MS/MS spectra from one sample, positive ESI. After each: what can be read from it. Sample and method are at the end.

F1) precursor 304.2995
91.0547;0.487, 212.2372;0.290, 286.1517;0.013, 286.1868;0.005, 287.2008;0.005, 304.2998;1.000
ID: Ion formula C21H38N+; adduct and structure open. Likely class: Benzene and substituted derivatives. Observed at 10.1 min.
Peaks:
- 91.0547 = C7H7+
- 212.2372 = C14H30N+
- 304.2998 = C21H38N+ (precursor)

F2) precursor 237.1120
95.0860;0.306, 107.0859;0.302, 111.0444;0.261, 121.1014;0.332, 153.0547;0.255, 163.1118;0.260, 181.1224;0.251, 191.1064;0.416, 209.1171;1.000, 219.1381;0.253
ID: Ion formula C13H17O4+; adduct and structure open. Observed at 10.1 min.
Peaks:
- 95.0860 = C7H11+
- 107.0859 = C8H11+
- 111.0444 = C6H7O2+
- 153.0547 = C8H9O3+
- 163.1118 = C11H15O+
- 181.1224 = C11H17O2+
- 191.1064 = C12H15O2+
- 209.1171 = C12H17O3+

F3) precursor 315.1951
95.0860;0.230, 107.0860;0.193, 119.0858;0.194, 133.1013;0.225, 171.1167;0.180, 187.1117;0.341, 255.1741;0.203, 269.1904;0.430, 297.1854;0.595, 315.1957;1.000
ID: Ion formula C20H27O3+; adduct and structure open. Likely class: Prenol lipids. Observed at 10.1 min.
Peaks:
- 95.0860 = C7H11+
- 107.0860 = C8H11+
- 119.0858 = C9H11+
- 171.1167 = C13H15+
- 187.1117 = C13H15O+
- 255.1741 = C18H23O+
- 269.1904 = C19H25O+
- 297.1854 = C20H25O2+
- 315.1957 = C20H27O3+ (precursor)

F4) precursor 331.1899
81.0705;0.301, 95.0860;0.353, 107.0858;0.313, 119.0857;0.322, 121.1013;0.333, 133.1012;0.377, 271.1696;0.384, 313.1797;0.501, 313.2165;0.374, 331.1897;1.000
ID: Ion formula C20H27O4+; adduct and structure open. Observed at 10.1 min.
Peaks:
- 81.0705 = C6H9+
- 95.0860 = C7H11+
- 107.0858 = C8H11+
- 119.0857 = C9H11+
- 271.1696 = C18H23O2+
- 313.1797 = C20H25O3+
- 331.1897 = C20H27O4+ (precursor)

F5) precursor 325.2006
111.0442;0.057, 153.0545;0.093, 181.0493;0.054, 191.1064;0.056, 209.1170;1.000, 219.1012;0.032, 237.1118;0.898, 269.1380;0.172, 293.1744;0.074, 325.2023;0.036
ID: C18H29O5+; most likely C18H28O5 as [M+H]+. No structure assigned. Observed at 10.1 min.
Peaks:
- 111.0442 = C6H7O2+
- 153.0545 = C8H9O3+
- 181.0493 = C9H9O4+
- 191.1064 = C12H15O2+
- 209.1170 = C12H17O3+
- 237.1118 = C13H17O4+
- 269.1380 = C14H21O5+
- 293.1744 = C17H25O4+
- 325.2023 = C18H29O5+ (precursor)

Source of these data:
Source given for the study: environmental samples
Instrument: Q Exactive
Preparation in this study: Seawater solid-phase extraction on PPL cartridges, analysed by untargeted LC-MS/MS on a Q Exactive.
Extract: PPL solid-phase extraction
Material: coastal sea water DOM
Title: Coastla Survey from Algoa Bay South Africa
